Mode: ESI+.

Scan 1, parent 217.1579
s above 25% of base peak: m/z 217.158 [C15H21O+ (precursor)], 199.147 [C15H19+ (H2O lost)], 173.080, 171.116 [C13H15+ (C2H6O lost)], 155.070, 69.070 [C5H9+]
m 5-25%: m/z 200.151, 189.163 [C14H21+ (CO lost)], 189.127 [C13H17O+ (C2H4 lost)], 161.096 [C11H13O+ (C4H8 lost)], 159.116 [C12H15+ (C3H6O lost)], 157.101 [C12H13+ (C3H8O lost)], 143.085 [C11H11+ (C4H10O lost)], 133.101 [C10H13+ (C5H8O lost)], 119.086 [C9H11+ (C6H10O lost)], 111.117 [C8H15+], 111.044, 95.086 [C7H11+]
Best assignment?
The ion is C15H21O+. Estimated probability 1.00. Retention 8.2 min.

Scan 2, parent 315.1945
s above 25% of base peak: m/z 315.196 [C20H27O3+ (precursor)], 279.136, 269.189 [C19H25O+ (CH2O2 lost)], 269.154 [C18H21O2+ (C2H6O lost)], 251.180 [C19H23+ (CH2O2 + H2O lost)], 233.117 [C14H17O3+ (C6H10 lost)], 211.112 [C15H15O+], 211.075, 209.133 [C16H17+], 195.117 [C15H15+], 187.111 [C13H15O+], 175.075 [C11H11O2+], 157.100, 131.085 [C10H11+], 95.086 [C7H11+], 92.058, 91.054 [C7H7+], 60.045
Best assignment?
The ion is C20H27O3+. Estimated probability 1.00. Retention 8.2 min.

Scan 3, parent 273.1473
s above 25% of base peak: m/z 255.137 [C17H19O2+ (H2O lost)], 227.142 [C16H19O+ (CH2O2 lost)]
m 5-25%: m/z 273.148 [C17H21O3+ (precursor)], 256.140, 237.148, 237.127 [C17H17O+ (2 H2O lost)], 219.136, 211.114, 199.112 [C14H15O+ (C3H6O2 lost)], 191.143 [C13H19O+ (C4H2O2 lost)], 183.116 [C14H15+ (C3H6O3 lost)], 145.101 [C11H13+], 145.064 [C10H9O+], 131.085 [C10H11+], 125.096 [C8H13O+], 107.086 [C8H11+], 95.086 [C7H11+], 81.070 [C6H9+]
Best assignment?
The ion is C17H21O3+. Estimated probability 1.00. Retention 8.2 min.

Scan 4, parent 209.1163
s above 25% of base peak: m/z 209.117 [C12H17O3+ (precursor)], 191.106 [C12H15O2+ (H2O lost)], 181.086 [C10H13O3+ (C2H4 lost)], 168.065, 165.127 [C11H17O+ (CO2 lost)], 163.112 [C11H15O+ (CH2O2 lost)], 163.075 [C10H11O2+ (C2H6O lost)], 145.101 [C11H13+ (CH2O2 + H2O lost)], 135.080 [C9H11O+ (C3H6O2 lost)], 123.044 [C7H7O2+ (C5H10O lost)], 121.101 [C9H13+ (C3H4O3 lost)], 107.085 [C8H11+], 95.086 [C7H11+], 93.070 [C7H9+], 84.960, 81.070 [C6H9+], 79.055 [C6H7+], 59.050 [C3H7O+]
Annotation?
The ion is C12H17O3+. Estimated probability 1.00. Retention 8.2 min.

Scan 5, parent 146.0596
s above 25% of base peak: m/z 146.060 [C9H8NO+ (precursor)], 118.065 [C8H8N+ (CO lost)]
m 5-25%: m/z 119.068, 105.070, 91.055 [C7H7+ (C2HNO lost)]
w below 5%: m/z 123.964, 119.086, 117.070, 117.057, 105.954, 100.112, 69.034, 59.050
Annotation?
The ion is C9H8NO+. Estimated probability 1.00. Retention 8.2 min.

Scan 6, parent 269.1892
s above 25% of base peak: m/z 269.190 [C19H25O+ (precursor)], 251.181, 235.169, 217.158 [C15H21O+ (C4H4 lost)], 211.147 [C16H19+ (C3H6O lost)], 205.158 [C14H21O+ (C5H4 lost)], 205.122, 199.148 [C15H19+ (C4H6O lost)], 195.116 [C15H15+ (C4H10O lost)], 187.147 [C14H19+ (C5H6O lost)], 175.148 [C13H19+ (C6H6O lost)], 171.117 [C13H15+ (C6H10O lost)], 157.101 [C12H13+], 133.101 [C10H13+], 107.086 [C8H11+], 95.086 [C7H11+], 85.065 [C5H9O+], 81.070 [C6H9+]
What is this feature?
The ion is C19H25O+. Estimated probability 1.00. Retention 8.2 min.

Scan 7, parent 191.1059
s above 25% of base peak: m/z 191.106 [C12H15O2+ (precursor)], 178.049, 173.095 [C12H13O+ (H2O lost)], 163.075 [C10H11O2+ (C2H4 lost)], 150.026, 149.023, 145.101 [C11H13+ (CH2O2 lost)], 145.064 [C10H9O+ (C2H6O lost)], 135.116 [C10H15+ (C2O2 lost)], 131.085 [C10H11+ (C2H4O2 lost)], 119.049 [C8H7O+ (C4H8O lost)], 59.050 [C3H7O+]
m 5-25%: m/z 133.101 [C10H13+ (C2H2O2 lost)], 117.070 [C9H9+ (C3H6O2 lost)], 109.101 [C8H13+ (C4H2O2 lost)], 107.086 [C8H11+ (C4H4O2 lost)], 105.070 [C8H9+ (C4H6O2 lost)], 95.086 [C7H11+ (C5H4O2 lost)]
What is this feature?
The ion is C12H15O2+. Estimated probability 0.98. Retention 8.3 min.

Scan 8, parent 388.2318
s above 25% of base peak: m/z 307.189 [C18H27O4+ (CH7NO3 lost)], 289.178 [C18H25O3+ (CH9NO4 lost)], 167.106 [C10H15O2+], 107.086 [C8H11+]
m 5-25%: m/z 335.184, 329.172, 308.193, 291.194 [C18H27O3+ (CH7NO4 lost)], 274.108, 261.184 [C17H25O2+], 201.091 [C13H13O2+], 168.110, 149.096 [C10H13O+], 141.091 [C8H13O2+], 111.044 [C6H7O2+], 109.065 [C7H9O+], 95.086 [C7H11+], 81.070 [C6H9+]
What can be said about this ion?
C19H34NO7+; most likely C19H30O7 as [M+NH4]+. No structure assigned. Estimated probability 0.91. Retention 8.3 min.

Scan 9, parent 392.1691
s above 25% of base peak: m/z 189.090 [C12H13O2+], 137.059 [C8H9O2+]
m 5-25%: m/z 311.127 [C19H19O4+ (CH7NO3 lost)], 279.101 [C18H15O3+], 233.080 [C13H13O4+], 175.075 [C11H11O2+], 157.065 [C11H9O+], 149.023 [C8H5O3+], 138.063, 84.081
w below 5%: m/z 329.184, 329.138 [C19H21O5+ (CH5NO2 lost)], 312.132, 190.094, 174.067, 163.075, 149.059 [C9H9O2+], 129.070
Identity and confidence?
The ion is C20H26NO7+. Likely class: Furanoid lignans. Estimated probability 1.00. Retention 8.3 min.

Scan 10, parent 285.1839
s above 25% of base peak: m/z 285.184 [C19H25O2+ (precursor)], 221.153 [C14H21O2+ (C5H4 lost)], 205.158 [C14H21O+ (C5H4O lost)], 203.143 [C14H19O+ (C5H6O lost)], 175.148 [C13H19+], 131.085 [C10H11+]
m 5-25%: m/z 249.146, 231.137 [C15H19O2+ (C4H6 lost)], 197.132 [C15H17+ (C4H8O2 lost)], 187.147 [C14H19+ (C5H6O2 lost)], 185.132 [C14H17+], 175.112 [C12H15O+], 163.075 [C10H11O2+], 157.100 [C12H13+], 145.101 [C11H13+], 107.086 [C8H11+], 95.086 [C7H11+], 81.070 [C6H9+]
Which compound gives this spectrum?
The ion is C19H25O2+. Estimated probability 1.00. Retention 8.3 min.

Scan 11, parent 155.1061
s above 25% of base peak: m/z 155.106 [C9H15O2+ (precursor)], 114.091, 113.964, 109.101 [C8H13+ (CH2O2 lost)], 95.086 [C7H11+ (C2H4O2 lost)], 81.070 [C6H9+ (C3H6O2 lost)], 72.938, 67.055 [C5H7+ (C4H8O2 lost)]
m 5-25%: m/z 137.132, 137.096 [C9H13O+ (H2O lost)], 131.974, 110.105, 109.065 [C7H9O+ (C2H6O lost)], 98.984, 97.065 [C6H9O+ (C3H6O lost)], 95.049 [C6H7O+ (C3H8O lost)], 93.070 [C7H9+ (C2H6O2 lost)]
w below 5%: m/z 119.086 [C9H11+ (2 H2O lost)]
Which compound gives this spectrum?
C9H15O2+; most likely C9H14O2 as [M+H]+. No structure assigned. Estimated probability 0.90. Retention 8.3 min.
Ranked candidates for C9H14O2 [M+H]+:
5-pent-1-enyloxolan-2-one, CCCC=CC1CCC(=O)O1: 7%
none of these: 93%

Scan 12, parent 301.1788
s above 25% of base peak: m/z 283.168 [C19H23O2+ (H2O lost)], 225.127 [C16H17O+ (C3H8O2 lost)], 85.065 [C5H9O+]
m 5-25%: m/z 301.180 [C19H25O3+ (precursor)], 284.172, 265.160, 226.130, 219.138 [C14H19O2+ (C5H6O lost)], 95.086 [C7H11+], 59.050 [C3H7O+]
w below 5%: m/z 282.279, 199.112, 145.101 [C11H13+], 145.065, 131.085 [C10H11+], 109.101, 93.070, 81.070 [C6H9+]
Identity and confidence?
The ion is C19H25O3+. Estimated probability 1.00. Retention 8.3 min.

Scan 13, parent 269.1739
s above 25% of base peak: m/z 235.168, 217.158, 205.158 [C14H21O+ (CH2O2 + H2O lost)], 189.163 [C14H21+ (CH4O4 lost)], 175.148 [C13H19+ (C2H6O4 lost)], 85.065 [C5H9O+]
m 5-25%: m/z 233.153 [C15H21O2+ (2 H2O lost)], 219.065, 215.142, 195.117, 187.148 [C14H19+ (CH6O4 lost)], 161.132 [C12H17+], 157.101 [C12H13+], 145.101 [C11H13+], 131.085 [C10H11+], 109.101 [C8H13+], 107.086 [C8H11+], 81.070 [C6H9+]
Identity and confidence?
The ion is C15H25O4+. Estimated probability 1.00. Retention 8.3 min.

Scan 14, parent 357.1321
s above 25% of base peak: m/z 189.091 [C12H13O2+], 175.075 [C11H11O2+], 161.096 [C11H13O+], 157.064 [C11H9O+], 137.059 [C8H9O2+]
m 5-25%: m/z 311.127 [C19H19O4+ (CH2O2 lost)], 303.159, 277.143, 275.163, 259.169, 257.153 [C17H21O2+ (C3O4 lost)], 249.185, 233.081 [C13H13O4+], 177.091 [C11H13O2+], 174.067 [C11H10O2+•], 149.059 [C9H9O2+], 129.070 [C10H9+], 95.086 [C7H11+]
Annotation?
The ion is C20H21O6+. Estimated probability 1.00. Retention 8.3 min.

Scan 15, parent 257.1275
s above 25% of base peak: m/z 229.133 [C14H17N2O+ (CO lost)], 132.080 [C9H10N+]
m 5-25%: m/z 257.125, 230.136, 213.090 [C14H13O2+ (CH4N2 lost)], 161.059 [C10H9O2+ (C5H8N2 lost)], 133.064 [C9H9O+], 91.054 [C7H7+]
w below 5%: m/z 221.153, 211.148, 197.132, 175.148, 175.111 [C12H15O+ (C3H2N2O lost)], 139.086, 133.084, 119.085, 115.054, 95.086
Which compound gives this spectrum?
The ion is C15H17N2O2+. Estimated probability 0.99. Retention 8.3 min.

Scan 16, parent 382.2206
s above 25% of base peak: m/z 347.184 [C20H27O5+ (H2O + NH3 lost)], 319.189 [C19H27O4+ (CH5NO2 lost)], 301.179 [C19H25O3+ (CH7NO3 lost)], 301.143 [C18H21O4+ (C2H11NO2 lost)], 283.168 [C19H23O2+ (CH9NO4 lost)]
m 5-25%: m/z 365.196 [C20H29O6+ (NH3 lost)], 329.174 [C20H25O4+ (2 H2O + NH3 lost)], 299.164 [C19H23O3+ (CH9NO3 lost)], 273.185 [C18H25O2+], 271.169 [C18H23O2+], 265.159 [C19H21O+], 257.154 [C17H21O2+], 255.138 [C17H19O2+], 241.159 [C17H21O+], 213.128, 167.106 [C10H15O2+], 147.117 [C11H15+], 107.086 [C8H11+]
What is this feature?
C20H32NO6+; most likely C20H28O6 as [M+NH4]+. No structure assigned. Estimated probability 0.97. Retention 8.3 min.

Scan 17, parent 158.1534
s above 25% of base peak: m/z 158.154 [C9H20NO+ (precursor)], 102.091 [C5H12NO+ (C4H8 lost)]
w below 5%: m/z 141.091, 135.080, 131.085, 117.959, 117.070, 113.060, 106.992, 103.095, 95.086 [C7H11+ (C2H9NO lost)], 81.070, 75.105, 71.050, 67.912, 59.050, 57.070 [C4H9+]
Annotation?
C9H20NO+; most likely C9H19NO as [M+H]+. No structure assigned. Estimated probability 0.95. Retention 8.3 min.

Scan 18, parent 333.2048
s above 25% of base peak: m/z 333.205 [C20H29O4+ (precursor)], 315.195 [C20H27O3+ (H2O lost)], 301.069, 296.294, 287.200 [C19H27O2+ (CH2O2 lost)], 273.075, 269.190 [C19H25O+ (CH2O2 + H2O lost)], 247.169 [C16H23O2+ (C4H6O2 lost)], 155.033 [C7H7O4+], 145.065 [C10H9O+], 109.101 [C8H13+], 60.045
m 5-25%: m/z 269.154 [C18H21O2+ (C2H8O2 lost)], 251.179 [C19H23+ (CH6O4 lost)], 173.096 [C12H13O+], 163.075 [C10H11O2+], 107.086 [C8H11+], 95.086 [C7H11+]
Annotation?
The ion is C20H29O4+. Estimated probability 0.99. Retention 8.3 min.

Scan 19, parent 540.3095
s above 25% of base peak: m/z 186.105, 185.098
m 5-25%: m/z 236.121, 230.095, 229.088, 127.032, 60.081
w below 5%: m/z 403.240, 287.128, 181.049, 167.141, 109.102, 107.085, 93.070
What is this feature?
Unassigned. Retention 8.4 min.

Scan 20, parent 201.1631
s above 25% of base peak: m/z 201.163 [C15H21+ (precursor)], 145.101 [C11H13+ (C4H8 lost)], 121.101 [C9H13+ (C6H8 lost)]
m 5-25%: m/z 173.132 [C13H17+ (C2H4 lost)], 167.106, 159.116 [C12H15+ (C3H6 lost)], 139.111, 137.964, 131.085 [C10H11+ (C5H10 lost)], 109.101 [C8H13+ (C7H8 lost)], 107.085 [C8H11+ (C7H10 lost)], 95.086 [C7H11+], 93.070 [C7H9+], 83.086 [C6H11+], 81.070 [C6H9+], 79.055 [C6H7+], 67.055 [C5H7+]
w below 5%: m/z 119.085 [C9H11+ (C6H10 lost)]
Which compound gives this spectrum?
The ion is C15H21+. Possibly formed in the source. Estimated probability 1.00. Retention 8.4 min.

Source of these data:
The study covers: Bacteria, Fungi
Mass spectrometer: Q Exactive Plus
This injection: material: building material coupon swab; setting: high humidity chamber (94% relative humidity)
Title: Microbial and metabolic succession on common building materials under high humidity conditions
